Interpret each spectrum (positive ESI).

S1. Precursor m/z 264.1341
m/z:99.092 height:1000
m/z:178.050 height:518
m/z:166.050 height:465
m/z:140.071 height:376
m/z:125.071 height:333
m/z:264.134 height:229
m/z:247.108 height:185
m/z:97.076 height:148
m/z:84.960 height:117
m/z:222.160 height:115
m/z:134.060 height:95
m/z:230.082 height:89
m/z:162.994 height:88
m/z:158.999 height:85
Ion formula C13H18N3O3+; adduct and structure open. Confidence 0.93. Retention 59 s.
Peak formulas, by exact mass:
- 264.134 C13H18N3O3+ precursor
- 247.108 C13H15N2O3+ (loss of NH3)
- 178.050 C9H8NO3+ (loss of C4H10N2)
- 166.050 C8H8NO3+ (loss of C5H10N2)
- 140.071 C7H10NO2+ (loss of C6H8N2O)
- 134.060 C8H8NO+ (loss of C5H10N2O2)
- 125.071 C6H9N2O+ (loss of C7H9NO2)
- 99.092 C5H11N2+ (loss of C8H7NO3)
- 97.076 C5H9N2+ (loss of C8H9NO3)

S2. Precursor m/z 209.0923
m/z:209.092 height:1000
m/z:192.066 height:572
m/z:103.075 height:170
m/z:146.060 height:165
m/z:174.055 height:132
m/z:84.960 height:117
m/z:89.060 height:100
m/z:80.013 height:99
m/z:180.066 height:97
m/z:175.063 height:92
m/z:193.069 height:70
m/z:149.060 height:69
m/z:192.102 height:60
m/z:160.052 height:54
C10H13N2O3+; most likely C10H12N2O3 as [M+H]+. No structure assigned. Confidence 0.84. Retention 82 s.
Peak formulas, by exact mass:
- 209.092 C10H13N2O3+ precursor
- 192.066 C10H10NO3+ (loss of NH3)
- 180.066 C9H10NO3+ (loss of CH3N)
- 175.063 C10H9NO2+•
- 174.055 C10H8NO2+ (loss of H2O + NH3)
- 149.060 C9H9O2+ (loss of CH4N2O)
- 146.060 C9H8NO+ (loss of CH5NO2)
- 89.060 C4H9O2+ (loss of C6H4N2O)
- 80.013 C4H2NO+ (loss of C6H11NO2)

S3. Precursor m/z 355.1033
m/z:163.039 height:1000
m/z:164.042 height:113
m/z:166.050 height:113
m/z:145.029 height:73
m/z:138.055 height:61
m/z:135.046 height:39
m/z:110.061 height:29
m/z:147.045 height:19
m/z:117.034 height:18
Chlorogenic Acid, C16H18O9, [M+H]+, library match (level 2). SMILES O=C(C=Cc1ccc(O)c(O)c1)OC1CC(O)(C(=O)O)CC(O)C1O The isomer Cryptochlorogenic acid (O=C(C=Cc1ccc(O)c(O)c1)OC1C(O)CC(O)(C(=O)O)CC1O) fits about as well. Class: Organic oxygen compounds > Organooxygen compounds. Retention 95 s.
Peak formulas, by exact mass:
- 163.039 C9H7O3+ (loss of C7H12O6)
- 145.029 C9H5O2+
- 117.034 C8H5O+

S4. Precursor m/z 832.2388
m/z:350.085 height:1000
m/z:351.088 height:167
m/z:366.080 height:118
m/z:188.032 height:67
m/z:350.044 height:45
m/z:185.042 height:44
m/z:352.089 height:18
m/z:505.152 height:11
Unassigned. Retention 102 s.

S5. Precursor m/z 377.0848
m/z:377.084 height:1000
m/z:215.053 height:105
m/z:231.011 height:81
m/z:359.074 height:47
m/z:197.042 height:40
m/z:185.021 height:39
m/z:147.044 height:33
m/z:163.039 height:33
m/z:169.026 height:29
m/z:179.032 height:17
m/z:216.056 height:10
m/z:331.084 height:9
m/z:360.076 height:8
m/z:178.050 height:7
Formula C16H18O9, ion [M+Na]+. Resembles Chlorogenic Acid (O=C(C=Cc1ccc(O)c(O)c1)OC1CC(O)(C(=O)O)CC(O)C1O) but not peak for peak; possibly an isomer. Class: Organic oxygen compounds > Organooxygen compounds. Retention 105 s.
Peak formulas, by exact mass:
- 377.084 C16H18NaO9+ precursor
- 359.074 C16H16NaO8+ (loss of H2O)
- 215.053 C7H12NaO6+ (loss of C9H6O3)
- 197.042 C7H10NaO5+ (loss of C9H8O4)
- 185.021 C9H6NaO3+ (loss of C7H12O6)
- 179.032 C7H8NaO4+ (loss of C9H10O5)
- 163.039 C9H7O3+

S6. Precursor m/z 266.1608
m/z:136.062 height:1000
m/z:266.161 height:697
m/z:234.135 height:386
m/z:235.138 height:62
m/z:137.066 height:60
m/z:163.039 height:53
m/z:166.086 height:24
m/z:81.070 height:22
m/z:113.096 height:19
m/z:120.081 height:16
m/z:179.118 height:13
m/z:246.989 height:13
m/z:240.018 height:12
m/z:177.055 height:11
C12H20N5O2+; most likely C12H19N5O2 as [M+H]+. No structure assigned. Likely class: Imidazopyrimidines. Confidence 0.97. Retention 105 s.
Peak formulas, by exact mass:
- 266.161 C12H20N5O2+ precursor
- 234.135 C11H16N5O+ (loss of CH4O)
- 136.062 C5H6N5+ (loss of C7H14O2)

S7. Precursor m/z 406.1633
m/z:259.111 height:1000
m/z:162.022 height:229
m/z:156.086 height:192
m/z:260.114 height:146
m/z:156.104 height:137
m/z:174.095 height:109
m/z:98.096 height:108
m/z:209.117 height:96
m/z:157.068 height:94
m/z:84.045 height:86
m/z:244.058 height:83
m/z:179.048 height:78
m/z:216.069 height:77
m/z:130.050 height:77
C16H28N3O7S+; most likely C16H27N3O7S as [M+H]+. No structure assigned. Likely class: Carboxylic acids and derivatives. Confidence 0.91. Retention 108 s.
Possible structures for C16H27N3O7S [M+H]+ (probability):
- CCCC(CC=O)SCC(NC(=O)CCC(N)C(=O)O)C(=O)NCC(=O)O, p=0.37
- not listed, p=0.63
Peak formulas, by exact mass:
- 259.111 C11H19N2O3S+ (loss of C5H9NO4)
- 216.069 C9H14NO3S+ (loss of C7H14N2O4)
- 209.117 C12H17O3+ (loss of C4H11N3O4S)
- 174.095 C8H16NOS+
- 162.022 C5H8NO3S+
- 157.068 C8H13OS+
- 130.050 C5H8NO3+
- 98.096 C6H12N+
- 84.045 C4H6NO+

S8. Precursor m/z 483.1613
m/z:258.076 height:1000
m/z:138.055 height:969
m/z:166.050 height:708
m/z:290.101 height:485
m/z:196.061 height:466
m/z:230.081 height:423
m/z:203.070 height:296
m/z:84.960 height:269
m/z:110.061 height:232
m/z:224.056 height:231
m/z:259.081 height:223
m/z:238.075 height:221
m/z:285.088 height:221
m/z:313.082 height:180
No confident match or formula. Retention 108 s.

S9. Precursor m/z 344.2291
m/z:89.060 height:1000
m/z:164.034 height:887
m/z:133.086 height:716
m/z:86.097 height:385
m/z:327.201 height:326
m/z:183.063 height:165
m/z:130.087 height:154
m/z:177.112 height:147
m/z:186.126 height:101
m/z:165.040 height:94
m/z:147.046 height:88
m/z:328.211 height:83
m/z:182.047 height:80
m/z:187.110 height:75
Ion formula C14H34NO8+; adduct and structure open. Likely class: Organooxygen compounds. Confidence 0.96. Retention 109 s.
Peak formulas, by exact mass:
- 327.201 C14H31O8+ (loss of NH3)
- 177.112 C8H17O4+ (loss of C6H17NO4)
- 133.086 C6H13O3+
- 89.060 C4H9O2+

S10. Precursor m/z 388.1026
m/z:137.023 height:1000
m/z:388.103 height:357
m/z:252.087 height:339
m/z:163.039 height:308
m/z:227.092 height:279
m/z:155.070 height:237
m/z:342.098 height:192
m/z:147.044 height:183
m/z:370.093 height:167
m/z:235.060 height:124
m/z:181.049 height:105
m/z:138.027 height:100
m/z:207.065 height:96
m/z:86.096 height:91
C19H18NO8+; most likely C19H17NO8 as [M+H]+. No structure assigned. Confidence 0.96. Retention 110 s.
Peak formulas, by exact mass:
- 388.103 C19H18NO8+ precursor
- 370.093 C19H16NO7+ (loss of H2O)
- 342.098 C18H16NO6+ (loss of CH2O2)
- 252.087 C12H14NO5+ (loss of C7H4O3)
- 235.060 C12H11O5+ (loss of C7H7NO3)
- 207.065 C11H11O4+ (loss of C8H7NO4)
- 181.049 C9H9O4+
- 163.039 C9H7O3+
- 155.070 C8H11O3+
- 147.044 C9H7O2+
- 137.023 C7H5O3+

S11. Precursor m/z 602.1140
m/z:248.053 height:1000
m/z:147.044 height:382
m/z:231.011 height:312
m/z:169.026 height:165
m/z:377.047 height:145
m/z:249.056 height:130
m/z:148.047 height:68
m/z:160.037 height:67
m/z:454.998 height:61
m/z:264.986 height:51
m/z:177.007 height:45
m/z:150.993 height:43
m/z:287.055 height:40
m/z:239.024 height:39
Not annotated. Retention 114 s.

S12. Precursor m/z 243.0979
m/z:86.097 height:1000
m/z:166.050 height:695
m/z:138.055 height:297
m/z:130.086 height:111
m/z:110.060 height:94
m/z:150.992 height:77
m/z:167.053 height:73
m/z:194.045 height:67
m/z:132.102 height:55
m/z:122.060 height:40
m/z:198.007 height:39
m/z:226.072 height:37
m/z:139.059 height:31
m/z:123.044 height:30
C10H15N2O5+; most likely C10H11NO5 as [M+NH4]+. No structure assigned. Confidence 0.93. Retention 115 s.
Possible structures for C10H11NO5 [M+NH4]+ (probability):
- HDMBOA, COc1ccc2c(c1)OC(O)C(=O)N2OC, p=0.18
- COC(=O)C(=O)Nc1cc(OC)ccc1O (in silico), p=0.03
- not listed, p=0.79
Peak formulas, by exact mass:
- 194.045 C9H8NO4+ (loss of CH7NO)
- 166.050 C8H8NO3+ (loss of C2H7NO2)
- 138.055 C7H8NO2+ (loss of C3H7NO3)
- 130.086 C6H12NO2+ (loss of C4H3NO3)
- 122.060 C7H8NO+ (loss of C3H7NO4)
- 110.060 C6H8NO+ (loss of C4H7NO4)
- 86.097 C5H12N+ (loss of C5H3NO5)

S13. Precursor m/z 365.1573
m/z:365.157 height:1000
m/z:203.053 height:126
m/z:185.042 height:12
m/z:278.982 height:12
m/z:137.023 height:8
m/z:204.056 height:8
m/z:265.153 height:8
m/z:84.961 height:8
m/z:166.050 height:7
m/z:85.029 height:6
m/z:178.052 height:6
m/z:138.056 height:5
C17H26NaO7+; most likely C17H26O7 as [M+Na]+. No structure assigned. Confidence 0.94. Retention 130 s.
Possible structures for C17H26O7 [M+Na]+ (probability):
- CC(C)(CCc1ccc(O)cc1)OC1OC(CO)C(O)C(O)C1O, p=0.27
- Jasmolone glucoside, CCC=CCC1=C(C)C(OC2OC(CO)C(O)C(O)C2O)CC1=O, p=0.04
- not listed, p=0.69
Peak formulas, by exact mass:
- 365.157 C17H26NaO7+ precursor
- 203.053 C6H12NaO6+ (loss of C11H14O)
- 185.042 C6H10NaO5+ (loss of C11H16O2)
- 137.023 C7H5O3+
- 85.029 C4H5O2+

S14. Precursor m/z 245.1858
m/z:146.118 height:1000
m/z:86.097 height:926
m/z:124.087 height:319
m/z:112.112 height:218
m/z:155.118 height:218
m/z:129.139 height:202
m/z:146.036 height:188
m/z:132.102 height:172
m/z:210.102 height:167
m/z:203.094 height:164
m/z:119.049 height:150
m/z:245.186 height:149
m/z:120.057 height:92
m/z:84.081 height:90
C12H25N2O3+; most likely C12H24N2O3 as [M+H]+. No structure assigned. Likely class: Carboxylic acids and derivatives. Confidence 0.99. Retention 134 s.
Peak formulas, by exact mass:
- 245.186 C12H25N2O3+ precursor
- 155.118 C8H15N2O+ (loss of C4H10O2)
- 146.118 C7H16NO2+ (loss of C5H9NO)
- 132.102 C6H14NO2+ (loss of C6H11NO)
- 129.139 C7H17N2+ (loss of C5H8O3)
- 119.049 C8H7O+ (loss of C4H18N2O2)
- 112.112 C7H14N+ (loss of C5H11NO3)
- 86.097 C5H12N+ (loss of C7H13NO3)
- 84.081 C5H10N+ (loss of C7H15NO3)

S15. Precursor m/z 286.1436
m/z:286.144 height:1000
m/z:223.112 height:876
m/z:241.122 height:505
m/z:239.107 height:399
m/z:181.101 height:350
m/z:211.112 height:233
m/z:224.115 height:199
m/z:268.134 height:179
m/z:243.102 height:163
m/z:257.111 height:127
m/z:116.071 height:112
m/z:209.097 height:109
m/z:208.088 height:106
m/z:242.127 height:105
C17H20NO3+; most likely C17H19NO3 as [M+H]+. No structure assigned. Confidence 0.77. Retention 143 s.
Peak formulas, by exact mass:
- 286.144 C17H20NO3+ precursor
- 268.134 C17H18NO2+ (loss of H2O)
- 243.102 C15H15O3+ (loss of C2H5N)
- 241.122 C16H17O2+ (loss of CH3NO)
- 239.107 C16H15O2+ (loss of CH5NO)
- 223.112 C16H15O+ (loss of CH5NO2)
- 211.112 C15H15O+ (loss of C2H5NO2)
- 209.097 C15H13O+ (loss of C2H7NO2)
- 208.088 C15H12O+•
- 181.101 C14H13+ (loss of C3H7NO3)
- 116.071 C5H10NO2+ (loss of C12H10O)

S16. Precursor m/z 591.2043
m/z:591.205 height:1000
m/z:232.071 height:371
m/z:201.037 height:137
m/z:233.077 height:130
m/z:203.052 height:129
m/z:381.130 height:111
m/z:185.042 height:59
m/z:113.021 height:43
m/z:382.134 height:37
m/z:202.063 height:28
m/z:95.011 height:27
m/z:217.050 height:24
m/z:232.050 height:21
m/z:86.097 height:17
C27H36NaO13+; most likely C27H36O13 as [M+Na]+. No structure assigned. Confidence 0.94. Retention 152 s.
Possible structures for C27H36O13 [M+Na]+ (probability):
- Guaiacylglycerol beta-sinapyl ether 7-O-glucoside, COc1cc(C(OC2OC(CO)C(O)C(O)C2O)C(CO)Oc2c(OC)cc(C=CCO)cc2OC)ccc1O, p=0.46
- COc1cc(C=CCO)ccc1OC(CO)C(OC1OC(CO)C(O)C(O)C1O)c1cc(OC)c(O)c(OC)c1, p=0.13
- Citrusin B, COc1cc(C(O)C(CO)Oc2c(OC)cc(C=CCO)cc2OC)ccc1OC1OC(CO)C(O)C(O)C1O, p=0.06
- not listed, p=0.35
Peak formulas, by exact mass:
- 591.205 C27H36NaO13+ precursor
- 381.130 C20H22NaO6+
- 233.077 C11H14NaO4+
- 232.071 C11H13NaO4+•
- 217.050 C12H9O4+
- 203.052 C6H12NaO6+
- 201.037 C6H10NaO6+
- 185.042 C6H10NaO5+
- 113.021 C3H6NaO3+
- 95.011 C3H4NaO2+

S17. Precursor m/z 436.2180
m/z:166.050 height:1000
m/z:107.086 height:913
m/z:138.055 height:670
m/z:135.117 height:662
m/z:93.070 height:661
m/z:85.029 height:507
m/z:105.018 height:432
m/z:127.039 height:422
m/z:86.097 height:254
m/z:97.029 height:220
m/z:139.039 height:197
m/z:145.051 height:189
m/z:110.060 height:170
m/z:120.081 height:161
Ion formula C19H34NO10+; adduct and structure open. Likely class: Prenol lipids. Confidence 0.99. Retention 152 s.
Peak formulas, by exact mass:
- 166.050 C8H8NO3+
- 139.039 C7H7O3+
- 135.117 C10H15+
- 127.039 C6H7O3+
- 107.086 C8H11+
- 105.018 C3H5O4+
- 97.029 C5H5O2+
- 93.070 C7H9+
- 85.029 C4H5O2+

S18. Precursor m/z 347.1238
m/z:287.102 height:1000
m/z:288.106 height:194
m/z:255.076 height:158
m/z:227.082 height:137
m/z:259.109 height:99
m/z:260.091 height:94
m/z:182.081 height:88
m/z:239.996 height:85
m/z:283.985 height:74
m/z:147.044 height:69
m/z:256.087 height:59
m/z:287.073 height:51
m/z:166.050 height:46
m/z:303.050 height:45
C17H19N2O6+; most likely C17H18N2O6 as [M+H]+. No structure assigned. Confidence 0.94. Retention 152 s.
Peak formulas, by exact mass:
- 287.102 C15H15N2O4+ (loss of C2H4O2)
- 260.091 C14H14NO4+ (loss of C3H5NO2)
- 259.109 C14H15N2O3+ (loss of C3H4O3)
- 255.076 C14H11N2O3+ (loss of C3H8O3)
- 227.082 C13H11N2O2+ (loss of C4H8O4)
- 182.081 C9H12NO3+ (loss of C8H7NO3)
- 166.050 C8H8NO3+ (loss of C9H11NO3)
- 147.044 C9H7O2+

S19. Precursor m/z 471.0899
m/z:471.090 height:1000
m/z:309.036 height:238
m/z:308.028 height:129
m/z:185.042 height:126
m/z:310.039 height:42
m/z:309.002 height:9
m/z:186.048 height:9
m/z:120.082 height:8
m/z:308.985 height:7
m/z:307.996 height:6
Ion formula C21H20NaO11+; adduct and structure open. Likely class: Flavonoids. Confidence 0.99. Retention 164 s.
Peak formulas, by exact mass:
- 471.090 C21H20NaO11+ precursor
- 309.036 C15H10NaO6+ (loss of C6H10O5)
- 308.028 C15H9NaO6+•
- 185.042 C6H10NaO5+

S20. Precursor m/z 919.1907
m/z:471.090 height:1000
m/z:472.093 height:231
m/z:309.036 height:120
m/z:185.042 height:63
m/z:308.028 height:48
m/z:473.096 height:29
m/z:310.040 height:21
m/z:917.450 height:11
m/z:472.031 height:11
Ion formula C42H40NaO22+; adduct and structure open. Likely class: Flavonoids. Confidence 0.98. Retention 165 s.
Peak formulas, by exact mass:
- 309.036 C15H10NaO6+
- 185.042 C6H10NaO5+

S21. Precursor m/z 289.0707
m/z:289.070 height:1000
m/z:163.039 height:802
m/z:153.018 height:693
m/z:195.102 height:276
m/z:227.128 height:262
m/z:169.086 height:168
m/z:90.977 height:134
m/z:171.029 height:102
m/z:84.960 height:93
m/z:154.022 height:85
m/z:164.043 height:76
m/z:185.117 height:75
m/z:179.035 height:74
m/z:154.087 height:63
C15H13O6+; most likely C15H12O6 as [M+H]+. No structure assigned. Confidence 1.00. Retention 169 s.
Possible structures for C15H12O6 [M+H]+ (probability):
- Eriodictyol, O=C1CC(c2ccc(O)c(O)c2)Oc2cc(O)cc(O)c21, p=0.17
- 2',3,4,4',6'-pentahydroxychalcone, O=C(C=Cc1ccc(O)c(O)c1)c1c(O)cc(O)cc1O, p=0.07
- not listed, p=0.76
Peak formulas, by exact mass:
- 289.070 C15H13O6+ precursor
- 179.035 C9H7O4+ (loss of C6H6O2)
- 171.029 C7H7O5+ (loss of C8H6O)
- 163.039 C9H7O3+ (loss of C6H6O3)
- 153.018 C7H5O4+ (loss of C8H8O2)

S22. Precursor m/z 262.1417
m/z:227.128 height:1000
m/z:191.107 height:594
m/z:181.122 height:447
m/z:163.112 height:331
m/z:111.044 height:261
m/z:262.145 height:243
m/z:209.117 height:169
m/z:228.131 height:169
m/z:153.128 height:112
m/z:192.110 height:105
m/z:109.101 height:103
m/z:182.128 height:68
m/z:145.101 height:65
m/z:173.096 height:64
Ion formula C13H21NNaO3+; adduct and structure open. This ion alone may not settle the call. Confidence 0.92. Retention 179 s.
Peak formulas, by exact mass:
- 209.117 C12H17O3+ (loss of CH4NNa)
- 191.107 C12H15O2+ (loss of CH6NNaO)
- 181.122 C11H17O2+ (loss of C2H4NNaO)
- 173.096 C12H13O+ (loss of CH8NNaO2)
- 163.112 C11H15O+ (loss of C2H6NNaO2)
- 153.128 C10H17O+ (loss of C3H4NNaO2)
- 145.101 C11H13+ (loss of C2H8NNaO3)
- 111.044 C6H7O2+ (loss of C7H14NNaO)
- 109.101 C8H13+ (loss of C5H8NNaO3)

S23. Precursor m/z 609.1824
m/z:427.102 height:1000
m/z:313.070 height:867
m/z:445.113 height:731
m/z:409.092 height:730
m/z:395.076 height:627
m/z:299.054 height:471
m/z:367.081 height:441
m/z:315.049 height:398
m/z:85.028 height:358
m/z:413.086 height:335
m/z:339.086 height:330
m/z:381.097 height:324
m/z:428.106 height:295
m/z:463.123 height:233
C28H33O15+; most likely C28H32O15 as [M+H]+. No structure assigned. Confidence 0.99. Retention 181 s.
Peak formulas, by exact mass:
- 463.123 C22H23O11+ (loss of C6H10O4)
- 445.113 C22H21O10+ (loss of C6H12O5)
- 427.102 C22H19O9+ (loss of C6H14O6)
- 413.086 C21H17O9+ (loss of C7H16O6)
- 381.097 C21H17O7+
- 367.081 C20H15O7+
- 339.086 C19H15O6+
- 315.049 C16H11O7+
- 313.070 C17H13O6+
- 299.054 C16H11O6+
- 85.028 C4H5O2+

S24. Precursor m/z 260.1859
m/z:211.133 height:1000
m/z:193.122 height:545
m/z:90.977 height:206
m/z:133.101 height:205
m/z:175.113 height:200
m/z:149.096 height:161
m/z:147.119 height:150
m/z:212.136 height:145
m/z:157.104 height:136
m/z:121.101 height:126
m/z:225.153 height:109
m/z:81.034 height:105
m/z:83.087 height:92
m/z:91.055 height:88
C13H26NO4+; most likely C13H22O4 as [M+NH4]+. No structure assigned. Confidence 0.97. Retention 184 s.
Peak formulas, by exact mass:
- 211.133 C12H19O3+ (loss of CH7NO)
- 193.122 C12H17O2+ (loss of CH9NO2)
- 175.113 C12H15O+ (loss of CH11NO3)
- 149.096 C10H13O+ (loss of C3H13NO3)
- 133.101 C10H13+ (loss of C3H13NO4)
- 121.101 C9H13+ (loss of C4H13NO4)
- 91.055 C7H7+ (loss of C6H19NO4)
- 83.087 C6H11+ (loss of C7H15NO4)
- 81.034 C5H5O+ (loss of C8H21NO3)

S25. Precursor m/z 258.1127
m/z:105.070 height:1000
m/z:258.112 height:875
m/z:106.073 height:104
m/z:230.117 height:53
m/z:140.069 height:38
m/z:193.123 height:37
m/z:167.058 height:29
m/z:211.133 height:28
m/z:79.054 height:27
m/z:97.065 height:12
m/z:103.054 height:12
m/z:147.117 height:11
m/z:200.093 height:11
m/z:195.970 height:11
Ion formula C15H16NO3+; adduct and structure open. Confidence 0.94. Retention 187 s.
Peak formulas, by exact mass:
- 258.112 C15H16NO3+ precursor
- 230.117 C14H16NO2+ (loss of CO)
- 105.070 C8H9+ (loss of C7H7NO3)

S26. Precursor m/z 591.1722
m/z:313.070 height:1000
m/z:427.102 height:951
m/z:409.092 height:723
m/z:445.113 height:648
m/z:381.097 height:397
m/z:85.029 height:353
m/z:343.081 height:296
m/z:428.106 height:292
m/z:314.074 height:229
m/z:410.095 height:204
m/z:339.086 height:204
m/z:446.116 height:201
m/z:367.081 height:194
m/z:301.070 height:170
C28H31O14+; most likely C28H30O14 as [M+H]+. No structure assigned. Likely class: Flavonoids. Confidence 0.97. Retention 189 s.
Possible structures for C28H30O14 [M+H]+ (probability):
- COc1cc(-c2cc(=O)c3c(O)c(C4OC(C)C(O)C(=O)C4OC4OC(C)C(O)C(O)C4O)c(O)cc3o2)ccc1O (in silico), p=0.13
- not listed, p=0.87
Peak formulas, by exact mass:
- 445.113 C22H21O10+ (loss of C6H10O4)
- 427.102 C22H19O9+ (loss of C6H12O5)
- 409.092 C22H17O8+ (loss of C6H14O6)
- 381.097 C21H17O7+
- 367.081 C20H15O7+
- 343.081 C18H15O7+
- 339.086 C19H15O6+
- 313.070 C17H13O6+
- 301.070 C16H13O6+
- 85.029 C4H5O2+

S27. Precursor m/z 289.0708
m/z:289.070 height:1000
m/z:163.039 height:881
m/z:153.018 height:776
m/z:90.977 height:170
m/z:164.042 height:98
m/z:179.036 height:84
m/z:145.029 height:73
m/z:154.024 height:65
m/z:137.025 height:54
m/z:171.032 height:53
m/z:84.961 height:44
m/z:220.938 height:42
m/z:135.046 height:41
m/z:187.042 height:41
Ion formula probably C15H13O6+. Possibly formed in the source. Confidence 0.59. Retention 194 s.
Peak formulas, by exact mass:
- 289.070 C15H13O6+ precursor
- 163.039 C9H7O3+ (loss of C6H6O3)
- 153.018 C7H5O4+ (loss of C8H8O2)
- 145.029 C9H5O2+ (loss of C6H8O4)

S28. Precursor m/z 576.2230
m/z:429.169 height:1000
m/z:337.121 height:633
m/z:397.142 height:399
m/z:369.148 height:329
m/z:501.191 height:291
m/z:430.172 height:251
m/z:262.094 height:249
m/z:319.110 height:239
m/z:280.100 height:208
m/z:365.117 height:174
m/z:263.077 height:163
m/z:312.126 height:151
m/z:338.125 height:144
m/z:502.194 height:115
No annotation. Retention 199 s.

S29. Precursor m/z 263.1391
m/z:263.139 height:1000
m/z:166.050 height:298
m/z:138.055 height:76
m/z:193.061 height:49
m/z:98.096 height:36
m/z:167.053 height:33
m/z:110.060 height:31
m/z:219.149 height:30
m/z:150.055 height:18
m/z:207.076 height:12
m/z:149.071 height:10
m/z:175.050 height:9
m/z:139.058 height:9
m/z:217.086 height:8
Ion formula C14H19N2O3+; adduct and structure open. This ion alone may not settle the call. Confidence 0.95. Retention 202 s.
Peak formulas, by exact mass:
- 263.139 C14H19N2O3+ precursor
- 219.149 C13H19N2O+ (loss of CO2)
- 193.061 C9H9N2O3+ (loss of C5H10)
- 166.050 C8H8NO3+ (loss of C6H11N)
- 150.055 C8H8NO2+ (loss of C6H11NO)
- 138.055 C7H8NO2+ (loss of C7H11NO)
- 110.060 C6H8NO+ (loss of C8H11NO2)
- 98.096 C6H12N+ (loss of C8H7NO3)

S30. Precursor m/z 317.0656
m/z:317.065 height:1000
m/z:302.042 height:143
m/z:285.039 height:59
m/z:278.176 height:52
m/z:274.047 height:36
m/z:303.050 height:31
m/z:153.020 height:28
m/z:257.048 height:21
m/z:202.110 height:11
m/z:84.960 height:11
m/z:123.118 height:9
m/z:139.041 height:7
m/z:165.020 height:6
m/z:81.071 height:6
Ion formula C16H13O7+; adduct and structure open. Likely class: Flavonoids. Confidence 1.00. Retention 226 s.
Peak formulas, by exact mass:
- 317.065 C16H13O7+ precursor
- 303.050 C15H11O7+ (loss of CH2)
- 302.042 C15H10O7+•
- 285.039 C15H9O6+ (loss of CH4O)
- 274.047 C14H10O6+•

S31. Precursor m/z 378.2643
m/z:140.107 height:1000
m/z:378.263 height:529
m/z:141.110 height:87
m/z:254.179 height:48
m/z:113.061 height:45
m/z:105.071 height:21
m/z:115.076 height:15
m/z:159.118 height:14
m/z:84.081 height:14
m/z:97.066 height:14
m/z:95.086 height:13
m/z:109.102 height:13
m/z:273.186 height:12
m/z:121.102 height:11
Ion formula C22H36NO4+; adduct and structure open. Confidence 0.99. Retention 229 s.
Peak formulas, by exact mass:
- 378.263 C22H36NO4+ precursor
- 140.107 C8H14NO+
- 113.061 C6H9O2+

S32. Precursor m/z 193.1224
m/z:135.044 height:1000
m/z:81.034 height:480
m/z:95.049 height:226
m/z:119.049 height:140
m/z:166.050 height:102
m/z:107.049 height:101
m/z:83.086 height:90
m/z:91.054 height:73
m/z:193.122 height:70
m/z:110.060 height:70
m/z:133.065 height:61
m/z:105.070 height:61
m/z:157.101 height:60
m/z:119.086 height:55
Ion formula C12H17O2+; adduct and structure open. Possibly formed in the source. Confidence 0.98. Retention 229 s.
Peak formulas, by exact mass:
- 193.122 C12H17O2+ precursor
- 157.101 C12H13+ (loss of 2 H2O)
- 135.044 C8H7O2+ (loss of C4H10)
- 133.065 C9H9O+ (loss of C3H8O)
- 119.086 C9H11+ (loss of C3H6O2)
- 119.049 C8H7O+ (loss of C4H10O)
- 107.049 C7H7O+ (loss of C5H10O)
- 105.070 C8H9+ (loss of C4H8O2)
- 95.049 C6H7O+ (loss of C6H10O)
- 91.054 C7H7+ (loss of C5H10O2)
- 83.086 C6H11+ (loss of C6H6O2)
- 81.034 C5H5O+ (loss of C7H12O)

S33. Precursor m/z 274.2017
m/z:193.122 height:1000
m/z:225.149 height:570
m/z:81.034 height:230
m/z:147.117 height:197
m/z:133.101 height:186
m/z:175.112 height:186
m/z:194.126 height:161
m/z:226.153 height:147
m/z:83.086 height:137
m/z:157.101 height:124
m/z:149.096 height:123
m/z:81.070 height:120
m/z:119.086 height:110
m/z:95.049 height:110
C14H28NO4+; most likely C14H24O4 as [M+NH4]+. No structure assigned. Confidence 0.98. Retention 231 s.
Possible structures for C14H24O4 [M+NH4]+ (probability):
- methyl 7-(2-methoxy-5-oxocyclopentyl)heptanoate, COC(=O)CCCCCCC1C(=O)CCC1OC, p=0.21
- dimethyl (E)-dodec-2-enedioate, COC(=O)C=CCCCCCCCCC(=O)OC, p=0.09
- not listed, p=0.70
Peak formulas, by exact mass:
- 225.149 C13H21O3+ (loss of CH7NO)
- 193.122 C12H17O2+ (loss of C2H11NO2)
- 175.112 C12H15O+ (loss of C2H13NO3)
- 157.101 C12H13+ (loss of C2H15NO4)
- 149.096 C10H13O+ (loss of C4H15NO3)
- 147.117 C11H15+ (loss of C3H13NO4)
- 133.101 C10H13+ (loss of C4H15NO4)
- 119.086 C9H11+ (loss of C5H17NO4)
- 95.049 C6H7O+ (loss of C8H21NO3)
- 83.086 C6H11+ (loss of C8H17NO4)
- 81.070 C6H9+ (loss of C8H19NO4)
- 81.034 C5H5O+ (loss of C9H23NO3)

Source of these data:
Organism or sample type: Zea mays with Bacillus subtilis
MS platform: Q-Exactive
Preparation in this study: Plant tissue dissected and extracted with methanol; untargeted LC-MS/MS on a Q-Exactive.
Material: corn plant tissue
Extract: methanol
Treatment: Bacillus subtilis inoculation
Data set: Corn-Bacillus Interaction V
